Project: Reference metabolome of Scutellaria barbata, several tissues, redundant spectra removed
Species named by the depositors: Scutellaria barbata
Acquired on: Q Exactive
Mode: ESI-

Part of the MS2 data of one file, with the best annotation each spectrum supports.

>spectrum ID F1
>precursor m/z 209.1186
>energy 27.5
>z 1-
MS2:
{57.0344, 450} C3H5O-;
{59.0139, 1490} C2H3O2-;
{69.0346, 3091} C4H5O-;
{71.0502, 400} C4H7O-;
{83.0503, 450} C5H7O-;
{93.0347, 360} C6H5O-;
{95.0502, 310} C6H7O-;
{96.9602, 440};
{97.0658, 310} C6H9O-;
{108.0580, 340} C7H8O-•;
{109.0663, 370} C7H9O-;
{111.0819, 740} C7H11O- (loss of C5H6O2);
{120.0219, 330} C7H4O2-•;
{121.0297, 2700} C7H5O2- (loss of C5H12O);
{135.0821, 330} C9H11O- (loss of C3H6O2);
{153.0922, 910} C9H13O2- (loss of C3H4O);
{163.1131, 360} C11H15O- (loss of CH2O2);
{165.0918, 340} C10H13O2- (loss of C2H4O);
{165.1285, 2290} C11H17O- (loss of CO2);
{181.1237, 2610} C11H17O2- (loss of CO);
{191.1078, 2649} C12H15O2- (loss of H2O);
{209.1184, 10000} C12H17O3- (precursor)
//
The ion is C12H17O3-. (p = 1.00)

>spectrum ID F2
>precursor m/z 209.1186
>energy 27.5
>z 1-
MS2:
{59.0139, 10000} C2H3O2- acetate or sugar cross-ring ion;
{109.0661, 390} C7H9O-;
{121.0298, 520};
{165.1283, 330} C11H17O- (loss of CO2);
{209.1185, 910} C12H17O3- (precursor)
//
[M-H]-, C12H18O3, C(=O)(O)CC1CCC(=O)C1CC=CCC, Jasmonic acid [level 2]. (Lipids and lipid-like molecules / Fatty Acyls)

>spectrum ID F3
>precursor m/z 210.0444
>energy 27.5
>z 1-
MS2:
{64.9703, 1830} HO2S-;
{79.9574, 1600};
{80.9652, 540} HO3S-;
{95.9762, 10000};
{130.0875, 8882} C6H12NO2- (loss of SO3);
{210.0443, 5762} C6H12NO5S- (precursor)
//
Likely formula C6H13NO5S ([M-H]-, ion C6H12NO5S-). (p = 1.00).
Structure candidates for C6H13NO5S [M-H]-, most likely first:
- 4-methyl-2-(sulfoamino)pentanoic acid, CC(C)CC(NS(=O)(=O)O)C(=O)O, p=0.30
- 3-methyl-2-(sulfoamino)pentanoic acid, CCC(C)C(NS(=O)(=O)O)C(=O)O, p=0.21
- not listed, p=0.49

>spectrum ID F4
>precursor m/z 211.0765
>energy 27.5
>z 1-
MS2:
{65.0397, 160} C5H5-;
{69.0619, 150};
{141.0710, 90} C11H9- (loss of C3H2O2);
{152.0632, 80};
{165.0707, 180} C13H9- (loss of CH2O2);
{167.0867, 810} C13H11- (loss of CO2);
{169.0660, 2120} C12H9O- (loss of C2H2O);
{170.0693, 100};
{209.0607, 80};
{211.0765, 10000} C14H11O2- (precursor)
//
The ion is C14H11O2-. (p = 0.99)

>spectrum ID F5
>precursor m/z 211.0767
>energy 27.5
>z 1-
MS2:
{65.0033, 1980} C4HO-;
{65.0397, 130} C5H5-;
{69.9422, 130};
{95.0142, 100} C5H3O2-;
{123.0095, 60};
{143.0504, 1300} C10H7O- (loss of C4H4O);
{152.0630, 120};
{165.0712, 190} C13H9- (loss of CH2O2);
{167.0500, 110} C12H7O- (loss of C2H4O);
{167.0867, 800} C13H11- (loss of CO2);
{169.0661, 1949} C12H9O- (loss of C2H2O);
{170.0687, 70};
{209.0613, 110};
{211.0766, 10000} C14H11O2- (precursor)
//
The ion is C14H11O2-. (p = 1.00)

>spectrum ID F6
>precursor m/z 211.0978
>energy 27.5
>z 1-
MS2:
{97.0296, 1080} C5H5O2-;
{151.0403, 810} C8H7O3- (loss of C3H8O);
{153.0559, 1290} C8H9O3- (loss of C3H6O);
{181.0508, 10000} C9H9O4- (loss of C2H6);
{196.0742, 6792} C10H12O4-•;
{211.0978, 1490} C11H15O4- (precursor)
//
Likely formula C11H16O4 ([M-H]-, ion C11H15O4-). Likely class: Phenols. (p = 0.99).
Structure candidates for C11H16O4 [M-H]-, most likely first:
- 4-(3-hydroxypropyl)-2,6-dimethoxyphenol, COc1cc(CCCO)cc(OC)c1O, p=0.19
- 5-(3-Hydroxypropyl)-2,3-dimethoxyphenol, COc1cc(CCCO)cc(O)c1OC, p=0.08
- not listed, p=0.73

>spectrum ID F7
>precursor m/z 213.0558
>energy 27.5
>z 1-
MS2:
{67.0190, 620} C4H3O-;
{68.9983, 340};
{139.0554, 430} C11H7- (loss of C2H2O3);
{141.0712, 1870} C11H9- (loss of C2O3);
{143.0503, 350};
{169.0661, 10000} C12H9O- (loss of CO2);
{170.0693, 430};
{171.0453, 940} C11H7O2- (loss of C2H2O);
{213.0559, 3770} C13H9O3- (precursor)
//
Likely formula C13H10O3 ([M-H]-, ion C13H9O3-). (p = 1.00)

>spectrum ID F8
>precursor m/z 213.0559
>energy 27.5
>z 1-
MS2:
{65.0032, 730} C4HO-;
{67.0190, 8491} C4H3O-;
{68.9982, 980} C3HO2-;
{101.0398, 490} C8H5-;
{139.0557, 320};
{141.0712, 2900} C11H9- (loss of C2O3);
{143.0504, 3511} C10H7O- (loss of C3H2O2);
{145.0297, 2881} C9H5O2- (loss of C4H4O);
{145.0661, 690};
{154.0428, 380};
{169.0660, 6211} C12H9O- (loss of CO2);
{171.0454, 3740} C11H7O2- (loss of C2H2O);
{185.0611, 1220} C12H9O2- (loss of CO);
{213.0559, 10000} C13H9O3- (precursor)
//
Likely formula C13H10O3 ([M-H]-, ion C13H9O3-). (p = 0.99)

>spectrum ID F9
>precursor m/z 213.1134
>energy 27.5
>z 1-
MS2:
{57.0345, 340} C3H5O-;
{111.0815, 290};
{123.0818, 4541} C8H11O- (loss of C3H6O3);
{125.0974, 580} C8H13O- (loss of C3H4O3);
{137.0976, 940} C9H13O- (loss of C2H4O3);
{139.1131, 7549} C9H15O- (loss of C2H2O3);
{140.1165, 280};
{151.1131, 1170} C10H15O- (loss of CH2O3);
{167.1082, 380} C10H15O2- (loss of CH2O2);
{169.1237, 660} C10H17O2- (loss of CO2);
{213.1134, 10000} C11H17O4- (precursor)
//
The ion is C11H17O4-. (p = 1.00)

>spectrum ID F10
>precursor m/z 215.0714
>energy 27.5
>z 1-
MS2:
{59.0137, 80} C2H3O2-;
{67.0189, 330} C4H3O-;
{68.9981, 90} C3HO2-;
{83.0139, 980} C4H3O2-;
{117.0352, 50};
{127.0555, 50};
{130.0426, 50};
{131.0505, 140} C9H7O- (loss of C4H4O2);
{141.0707, 60} C11H9- (loss of C2H2O3);
{143.0501, 70} C10H7O- (loss of C3H4O2);
{144.0091, 220};
{145.0661, 240} C10H9O- (loss of C3H2O2);
{169.0658, 320} C12H9O- (loss of CH2O2);
{171.0452, 160} C11H7O2- (loss of C2H4O);
{172.0531, 250} C11H8O2-•;
{173.0609, 1500} C11H9O2- (loss of C2H2O);
{197.0089, 50};
{215.0714, 10000} C13H11O3- (precursor)
//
The ion is C13H11O3-. (p = 1.00)

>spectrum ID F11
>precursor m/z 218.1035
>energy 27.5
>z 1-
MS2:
{59.0138, 620} C2H3O2- acetate or sugar cross-ring ion;
{71.0139, 1331} C3H3O2-;
{71.0502, 2330} C4H7O- from *C(C)(C)CO;
{88.0405, 10000} C3H6NO2-;
{99.0452, 560} C5H7O2-;
{146.0825, 5029} C6H12NO3- from *NC(=O)C(O)C(C)(C)CO;
{218.1035, 2440} C9H16NO5- (precursor)
//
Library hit: pantothenic acid; C9H17NO5; [M-H]-; CC(C)(CO)C(O)C(=O)NCCC(=O)O. Compound class: Organooxygen compounds.

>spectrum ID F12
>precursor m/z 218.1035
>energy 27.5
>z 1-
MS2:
{59.0138, 520} C2H3O2- acetate or sugar cross-ring ion;
{71.0139, 1250} C3H3O2-;
{71.0502, 2150} C4H7O- from *C(C)(C)CO;
{88.0405, 10000} C3H6NO2-;
{99.0452, 540} C5H7O2-;
{146.0824, 4629} C6H12NO3- from *NC(=O)C(O)C(C)(C)CO;
{218.1034, 2290} C9H16NO5- (precursor)
//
Level 2: pantothenic acid | C9H17NO5 | [M-H]- | CC(C)(CO)C(O)C(=O)NCCC(=O)O No standard was run, so an isomer is possible. (Organooxygen compounds)
